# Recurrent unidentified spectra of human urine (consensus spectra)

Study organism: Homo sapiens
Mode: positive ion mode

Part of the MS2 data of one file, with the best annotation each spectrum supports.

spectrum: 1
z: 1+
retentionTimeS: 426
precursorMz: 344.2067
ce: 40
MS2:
57.0334=4.4 = C3H5O+
60.0809=5.4 = C3H10N+
67.0541=2.7
70.0651=2.8
79.0541=2.9
81.0698=3.7
85.0285=100.0 = C4H5O2+
86.0965=6.3 = C5H12N+
95.0854=2.8
109.0649=7.1 = C7H9O+
119.0853=3.9
137.0959=3.4
144.1022=4.8 = C7H14NO2+
147.0804=7.1 = C10H11O+ (loss of C7H19NO5)
165.0907=3.4
195.0399=5.9
196.0435=6.3
215.0047=4.4
$$$$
Lipid: CAR 10:2;O2 (C17H29NO6, [M+H]+).

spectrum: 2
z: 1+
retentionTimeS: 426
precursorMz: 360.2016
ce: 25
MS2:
60.0803=9.4 = C3H10N+
85.0279=3.3 = C4H5O2+
135.0800=1.6
139.0750=20.6 = C8H11O2+
144.1015=3.7 = C7H14NO2+
157.0856=11.1 = C8H13O3+
163.0750=3.0 = C10H11O2+ (loss of C7H19NO5)
181.0856=3.1 = C10H13O3+ (loss of C7H17NO4)
183.1489=1.8
199.0962=6.8 = C10H15O4+ (loss of C7H15NO3)
227.0912=3.1 = C11H15O5+ (loss of C6H15NO2)
239.0912=18.8
240.0947=1.5
265.1069=41.1 = C14H17O5+ (loss of C3H13NO2)
266.1103=4.2
283.1175=12.0 = C14H19O6+ (loss of C3H11NO)
284.1211=1.3
360.2017=100.0 = precursor
$$$$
Likely formula C17H29NO7 ([M+H]+, ion C17H30NO7+). Likely class: Fatty Acyls.

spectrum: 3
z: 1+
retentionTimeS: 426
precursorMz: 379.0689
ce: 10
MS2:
127.0393=2.4 = C6H7O3+
203.0376=6.9 = C8H11O4S+ (loss of C5H5N4NaO2)
299.1118=59.4 = C13H16N4NaO3+ (loss of SO3)
303.0718=1.2
361.0904=1.6
379.0688=100.0 = precursor
$$$$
Likely formula C13H16N4O6S ([M+Na]+, ion C13H16N4NaO6S+). Another ion of the same compound would help confirm this.

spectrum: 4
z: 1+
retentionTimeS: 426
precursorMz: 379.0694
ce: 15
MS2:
93.0341=4.9 = C6H5O+
118.9684=3.4
127.0390=95.8 = C6H7O3+
162.1705=5.2
188.8419=6.1
203.0372=100.0
203.0811=8.2 = C11H11N2O2+ (loss of C2H5N2NaO4S)
263.1241=4.9
269.7302=4.9
298.1439=5.1
299.0157=5.9
303.0706=13.0 = C11H12N4NaO5+ (loss of C2H4OS)
313.1635=4.8
319.0591=10.6
337.0703=17.6 = C12H16N3NaO5S+•
361.0891=7.0
379.0693=4.9 = precursor
$$$$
Likely formula C13H16N4O6S ([M+Na]+, ion C13H16N4NaO6S+). Likely class: Organic sulfuric acids and derivatives. Another ion of the same compound would help confirm this.

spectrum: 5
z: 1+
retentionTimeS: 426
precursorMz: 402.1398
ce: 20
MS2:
54.9367=2.1
92.1207=2.1
149.0596=5.6 = C9H9O2+
155.9931=2.2
164.0705=6.7 = C9H10NO2+
191.0701=6.5 = C11H11O3+
209.0809=100.0 = C11H13O4+ (loss of C6H11NO6)
226.1077=7.2 = C11H16NO4+ (loss of C6H8O6)
226.1260=2.1
226.1441=3.6
262.0179=2.4
286.0187=2.2
328.0303=7.7
356.0248=4.3
402.1439=2.7 = precursor
$$$$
Likely formula C17H20O10 ([M+NH4]+, ion C17H24NO10+).

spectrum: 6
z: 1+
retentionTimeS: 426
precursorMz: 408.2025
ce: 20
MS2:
58.0652=41.2 = C3H8N+
232.0969=3.7
232.1698=100.0 = C15H22NO+ (loss of C6H8O6)
408.2021=67.2 = precursor
$$$$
Composition C21H30NO7+; not identified further.

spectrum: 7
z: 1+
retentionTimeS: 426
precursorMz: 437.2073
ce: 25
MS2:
74.0603=9.7 = C3H8NO+
84.0445=8.7 = C4H6NO+
86.0967=15.0 = C5H12N+
110.0715=11.3 = C5H8N3+
160.0430=14.5 = C6H10NO2S+
185.0924=50.2 = C8H13N2O3+
188.0379=14.5 = C7H10NO3S+
200.1284=9.4 = C10H18NO3+
205.0645=100.0
243.0801=19.1 = C10H15N2O3S+ (loss of C7H18N2O4)
271.0751=12.8
278.1253=9.3
288.1014=9.8 = C11H18N3O4S+ (loss of C6H15NO3)
298.1765=8.8 = C14H24N3O4+ (loss of C3H9NO3S)
306.1119=80.8 = C11H20N3O5S+ (loss of C6H13NO2)
336.1594=24.0 = C13H26N3O5S+ (loss of C4H7NO2)
348.1592=8.6 = C14H26N3O5S+ (loss of C3H7NO2)
437.2090=33.5 = precursor
$$$$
Likely formula C17H32N4O7S ([M+H]+, ion C17H33N4O7S+).

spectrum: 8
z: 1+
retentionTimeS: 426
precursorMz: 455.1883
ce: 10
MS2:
85.0285=9.4 = C4H5O2+
127.0392=9.1 = C6H7O3+
141.0181=5.2 = C6H5O4+
143.1690=4.5
143.9249=4.6
145.0498=38.3 = C6H9O4+
151.0619=4.8
163.0605=67.8 = C6H11O5+
189.7889=4.7
204.2093=4.9
262.1288=7.8 = C11H20NO6+ (loss of C6H11NO6)
303.0714=10.3
321.0821=100.0 = C12H17O10+ (loss of C5H14N2O2)
328.3939=4.8
339.0936=20.8 = C12H19O11+ (loss of C5H12N2O)
405.3685=4.5
438.1642=4.9
455.1880=66.2 = precursor
$$$$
Likely formula C17H27NO12 ([M+NH4]+, ion C17H31N2O12+). Likely class: Organooxygen compounds.

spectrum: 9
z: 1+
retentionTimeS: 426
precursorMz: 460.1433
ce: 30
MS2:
114.0664=2.7
178.2275=3.7
244.0319=3.0
257.1001=6.3 = C10H18NaO6+
262.0427=3.9
284.1111=100.0 = C11H19NNaO6+ (loss of C6H8O6)
460.1443=8.4 = precursor
$$$$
Likely formula C17H27NO12 ([M+Na]+, ion C17H27NNaO12+). Likely class: Organooxygen compounds. Another ion of the same compound would help confirm this.

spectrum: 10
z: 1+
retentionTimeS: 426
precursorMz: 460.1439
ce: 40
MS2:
55.9731=5.0
86.0546=4.4
116.8713=5.4
181.0175=6.0
185.0422=7.8 = C6H10NaO5+
194.9996=8.9
199.0278=5.4
257.1003=19.0 = C10H18NaO6+
284.1110=100.0 = C11H19NNaO6+ (loss of C6H8O6)
314.7325=4.3
368.7041=5.1
439.7409=5.1
454.6826=5.2
457.1277=5.1
$$$$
Likely formula C17H27NO12 ([M+Na]+, ion C17H27NNaO12+). Likely class: Organooxygen compounds. Another ion of the same compound would help confirm this.

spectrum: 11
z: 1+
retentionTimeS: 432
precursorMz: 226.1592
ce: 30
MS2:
57.0701=2.2 = C4H9+ (loss of C12H11N)
69.0699=0.8 = C5H9+ (loss of C11H11N)
83.0855=1.1 = C6H11+ (loss of C10H9N)
95.0855=0.8 = C7H11+ (loss of C9H9N)
114.0663=0.7
117.9798=1.0
134.0966=7.0 = C9H12N+ (loss of C7H8)
140.0164=1.5
144.1385=1.4
148.1122=0.7 = C10H14N+ (loss of C6H6)
149.1200=1.2 = C10H15N+•
166.0325=1.8
170.0966=5.1 = C12H12N+ (loss of C4H8)
180.1746=0.8
198.0242=2.0
208.0972=1.1
208.1084=1.5
226.1592=100.0 = precursor
$$$$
Composition C16H20N+; not identified further. Likely class: Benzene and substituted derivatives.

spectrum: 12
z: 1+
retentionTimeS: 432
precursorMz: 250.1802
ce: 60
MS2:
56.9649=2.8
58.0653=100.0 = C3H8N+ (loss of C12H16O2)
91.0543=2.2
$$$$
Composition C15H24NO2+; not identified further.
Candidates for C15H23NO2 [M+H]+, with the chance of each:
  N,O-Desmethyltramadol, CN(C)CC1CCCCC1(O)c1cccc(O)c1: 42%
  COc1cccc(C2(O)CCCC2CN(C)C)c1: 3%
  none of these: 55%

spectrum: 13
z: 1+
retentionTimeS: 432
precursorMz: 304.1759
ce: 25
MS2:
60.0810=15.3 = C3H10N+
85.0286=49.5 = C4H5O2+
115.0754=17.2 = C6H11O2+ (loss of C8H15NO4)
118.0653=22.4 = C8H8N+ (loss of C6H18O6)
125.0597=18.3 = C7H9O2+ (loss of C7H17NO4)
143.0705=16.1 = C7H11O3+ (loss of C7H15NO3)
150.0914=12.6 = C9H12NO+ (loss of C5H14O5)
182.1176=26.8 = C10H16NO2+ (loss of C4H10O4)
199.0965=32.0 = C10H15O4+ (loss of C4H11NO2)
222.0081=15.5
227.0914=21.9 = C11H15O5+ (loss of C3H11NO)
236.0226=15.5
240.0180=100.0
244.0274=14.1
245.1019=17.6 = C11H17O6+ (loss of C3H9N)
258.0283=35.1
262.0030=20.3
304.1758=59.1 = precursor
$$$$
Fragments are those of a acylcarnitine. Mass fits CAR 7:1;O2, C14H25NO6, as [M+H]+.

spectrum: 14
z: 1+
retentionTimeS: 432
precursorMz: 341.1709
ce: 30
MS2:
105.0335=3.4
118.0651=5.6 = C8H8N+
165.0546=6.0 = C9H9O3+ (loss of C7H16N2O3)
189.1023=28.0 = C11H13N2O+ (loss of C5H12O5)
207.1132=5.8 = C11H15N2O2+ (loss of C5H10O4)
315.0815=4.6
323.1600=100.0 = C16H23N2O5+ (loss of H2O)
341.1707=73.7 = precursor
$$$$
Ion formula probably C16H25N2O6+.

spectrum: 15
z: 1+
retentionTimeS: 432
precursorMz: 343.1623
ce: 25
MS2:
85.0285=4.7 = C4H5O2+
86.0967=96.5 = C5H12N+
98.0237=3.8
132.1023=24.0 = C6H14NO2+
143.1179=4.5 = C7H15N2O+
166.0867=12.2 = C9H12NO2+ (loss of C5H11N3O4)
167.0697=3.7
167.0899=15.4
167.1070=5.3 = C10H15O2+ (loss of C4H8N4O4)
195.0404=100.0 = C8H7N2O4+ (loss of C6H16N2O2)
210.9931=6.2
212.0670=98.4 = C8H10N3O4+ (loss of C6H13NO2)
214.0719=4.0
228.0198=10.6
240.0178=5.2
280.1300=18.1 = C13H18N3O4+ (loss of CH5NO2)
297.1559=18.4 = C13H21N4O4+ (loss of CH2O2)
326.1354=5.1 = C14H20N3O6+ (loss of NH3)
$$$$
Likely formula C14H22N4O6 ([M+H]+, ion C14H23N4O6+). Likely class: Carboxylic acids and derivatives.

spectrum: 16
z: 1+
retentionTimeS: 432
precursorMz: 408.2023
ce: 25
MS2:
58.0653=77.2 = C3H8N+
232.0968=4.6 = C13H14NO3+ (loss of C8H16O4)
232.1699=100.0 = C15H22NO+ (loss of C6H8O6)
408.2019=24.6 = precursor
$$$$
Composition C21H30NO7+; not identified further.

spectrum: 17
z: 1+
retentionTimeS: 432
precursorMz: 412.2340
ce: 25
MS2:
58.0654=100.0 = C3H8N+
236.0927=2.9
236.1288=3.2
394.2228=2.0
412.2338=76.4 = precursor
$$$$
Formula only (level 4): C21H33NO7, [M+H]+.

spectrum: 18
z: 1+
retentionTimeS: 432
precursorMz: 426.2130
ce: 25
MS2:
58.0654=100.0 = C3H8N+
86.0603=2.6
178.2258=6.4
192.9775=2.2
222.0181=2.8
232.1697=3.8
250.0126=6.3
250.1079=2.9
250.1806=29.0 = C15H24NO2+ (loss of C6H8O6)
267.1461=2.6
320.0522=2.3
403.8209=2.0
405.1633=2.2
408.2025=2.0
426.2129=40.4 = precursor
$$$$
Likely formula C21H31NO8 ([M+H]+, ion C21H32NO8+).
Candidates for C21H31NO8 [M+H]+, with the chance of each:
  O-Desmethyltramadol glucuronide, CN(C)CC1CCCCC1(O)c1cccc(OC2OC(C(=O)O)C(O)C(O)C2O)c1: 51%
  CN(C)CC1CCCCC1(OC1OC(C(=O)O)C(O)C(O)C1O)c1cccc(O)c1: 11%
  none of these: 38%

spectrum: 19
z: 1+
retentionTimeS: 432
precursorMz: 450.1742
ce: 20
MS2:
199.0216=7.7 = C6H8NaO6+
213.0890=6.7 = C12H14NaO2+
274.1075=2.2
274.1424=2.9
309.0584=14.9 = C12H14NaO8+ (loss of C8H15NO)
389.1214=100.0 = C18H22NaO8+ (loss of C2H7NO)
432.1635=7.4 = C20H27NNaO8+ (loss of H2O)
450.1742=7.7 = precursor
$$$$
Ion formula probably C20H29NNaO9+. Another ion of the same compound would help confirm this.

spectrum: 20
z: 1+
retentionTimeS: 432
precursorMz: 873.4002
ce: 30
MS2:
58.0653=7.0 = C3H8N+
199.0215=2.1
272.1623=100.0 = C15H23NNaO2+
448.1944=60.8 = C21H31NNaO8+
$$$$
Likely formula C21H31NO8 ([2M+Na]+, ion C42H62N2NaO16+). Likely class: Organooxygen compounds. Another ion of the same compound would help confirm this.

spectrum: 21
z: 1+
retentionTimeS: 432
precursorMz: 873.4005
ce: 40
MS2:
58.0654=19.6 = C3H8N+
199.0215=4.2 = C6H8NaO6+
254.1520=3.9
272.1625=100.0 = C15H23NNaO2+
448.1945=6.9 = C21H31NNaO8+
$$$$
Likely formula C21H31NO8 ([2M+Na]+, ion C42H62N2NaO16+). Likely class: Organooxygen compounds. Another ion of the same compound would help confirm this.

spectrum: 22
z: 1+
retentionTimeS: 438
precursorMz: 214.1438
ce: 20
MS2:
118.0653=67.4 = C8H8N+ (loss of C3H12O3)
150.0074=8.6
150.1280=5.9 = C10H16N+ (loss of CH2O2 + H2O)
153.9823=11.1
154.0320=7.1
154.9901=6.2
166.1228=6.0 = C10H16NO+ (loss of CH4O2)
168.0477=5.8
168.1024=9.5 = C9H14NO2+ (loss of C2H6O)
171.9929=6.9
178.1229=14.9 = C11H16NO+ (loss of 2 H2O)
184.1332=17.7 = C10H18NO2+ (loss of CH2O)
192.0340=10.9
196.0265=5.2
196.0970=8.8
196.1334=48.8 = C11H18NO2+ (loss of H2O)
210.0443=10.9
214.1439=100.0 = precursor
$$$$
Composition C11H20NO3+; not identified further.

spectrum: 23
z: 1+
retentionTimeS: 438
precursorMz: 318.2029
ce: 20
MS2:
72.0809=7.2 = C4H10N+
86.0967=81.1 = C5H12N+
123.0443=11.5 = C7H7O2+ (loss of C7H21N3O3)
153.9992=7.4
159.1131=7.5 = C7H15N2O2+ (loss of C7H13NO3)
168.9779=9.8
173.1287=36.4 = C8H17N2O2+ (loss of C6H11NO3)
201.1237=63.6 = C9H17N2O3+ (loss of C5H11NO2)
203.0117=9.0
205.1186=100.0 = C8H17N2O4+ (loss of C6H11NO)
211.0042=7.9
233.0221=10.8
234.0205=17.8
236.0234=37.6
254.0341=25.5
278.0451=28.2
295.0905=14.1
296.0565=9.5
$$$$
Likely formula C14H27N3O5 ([M+H]+, ion C14H28N3O5+).

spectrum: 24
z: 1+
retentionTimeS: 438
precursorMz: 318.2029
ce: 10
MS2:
86.0967=14.1 = C5H12N+
118.0864=1.9
153.9993=3.5
168.9779=3.6
173.1287=7.9 = C8H17N2O2+ (loss of C6H11NO3)
201.1237=86.1 = C9H17N2O3+ (loss of C5H11NO2)
205.1186=48.0 = C8H17N2O4+ (loss of C6H11NO)
233.0220=16.2
234.0202=13.2
277.0128=2.8
277.0499=6.0
278.0453=32.6
282.1821=4.8 = C14H24N3O3+ (loss of 2 H2O)
296.0557=11.4
300.1922=6.4 = C14H26N3O4+ (loss of H2O)
318.2043=100.0 = precursor
$$$$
Likely formula C14H27N3O5 ([M+H]+, ion C14H28N3O5+).

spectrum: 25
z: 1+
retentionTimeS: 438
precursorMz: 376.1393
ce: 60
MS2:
95.0493=2.1
105.0336=5.0 = C7H5O+
118.0653=7.3 = C8H8N+
172.0758=7.1 = C11H10NO+
200.1070=100.0 = C13H14NO+ (loss of C6H8O6)
$$$$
Composition C19H22NO7+; not identified further.

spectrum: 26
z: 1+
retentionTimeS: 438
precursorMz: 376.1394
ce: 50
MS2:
105.0337=5.5 = C7H5O+
118.0653=8.8 = C8H8N+
200.1071=100.0 = C13H14NO+ (loss of C6H8O6)
$$$$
Composition C19H22NO7+; not identified further.

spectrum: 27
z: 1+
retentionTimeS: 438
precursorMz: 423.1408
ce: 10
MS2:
130.0498=1.9 = C5H8NO3+
136.0762=1.0
247.1084=6.8 = C13H15N2O3+ (loss of C6H8O6)
247.1653=1.3
248.0922=2.8 = C13H14NO4+ (loss of C6H9NO5)
249.0953=1.0
265.1187=12.0 = C13H17N2O4+ (loss of C6H6O5)
287.0880=3.4 = C11H15N2O7+ (loss of C8H8O2)
288.0720=36.5 = C11H14NO8+ (loss of C8H9NO)
289.0750=3.5
290.9919=1.6
305.0986=1.0
336.0684=1.8
363.9448=1.1
364.0125=2.1
405.1300=1.9 = C19H21N2O8+ (loss of H2O)
406.1124=5.1
423.1409=100.0 = precursor
$$$$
Composition C19H23N2O9+; not identified further. Another ion of the same compound would help confirm this.

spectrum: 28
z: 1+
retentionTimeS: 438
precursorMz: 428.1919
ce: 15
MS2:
234.1485=2.1
236.0229=2.2
249.0419=1.4
249.1209=1.5
252.0870=1.4
252.1231=1.7
252.1593=3.3 = C14H22NO3+ (loss of C6H8O6)
343.0638=1.6
348.0112=2.1
357.0173=3.0
367.1390=21.1 = C18H23O8+ (loss of C2H7NO)
384.0997=2.1
410.1810=67.1 = C20H28NO8+ (loss of H2O)
428.1915=100.0 = precursor
$$$$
Likely formula C20H29NO9 ([M+H]+, ion C20H30NO9+). Likely class: Organooxygen compounds.
Candidates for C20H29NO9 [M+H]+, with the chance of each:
  CNCC1CCCCC1(O)c1cc(O)cc(OC2OC(C(=O)O)C(O)C(O)C2O)c1 (in silico): 8%
  CNCC1CCCCC1(O)c1ccc(O)c(OC2OC(C(=O)O)C(O)C(O)C2O)c1 (in silico): 3%
  none of these: 89%

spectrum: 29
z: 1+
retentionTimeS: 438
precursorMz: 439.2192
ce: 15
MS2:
136.0758=20.2 = C8H10NO+
201.1236=9.2 = C9H17N2O3+
239.1028=100.0 = C11H15N2O4+
251.1024=3.0
263.0527=3.8
326.1347=17.4 = C14H20N3O6+ (loss of C6H11NO)
346.1762=28.8 = C18H24N3O4+ (loss of C2H7NO3)
364.1867=8.8 = C18H26N3O5+ (loss of C2H5NO2)
395.0328=5.5
397.0706=5.7
398.0742=51.0
416.0845=10.7
421.2084=6.7 = C20H29N4O6+ (loss of H2O)
439.2192=72.9 = precursor
$$$$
Likely formula C20H30N4O7 ([M+H]+, ion C20H31N4O7+).
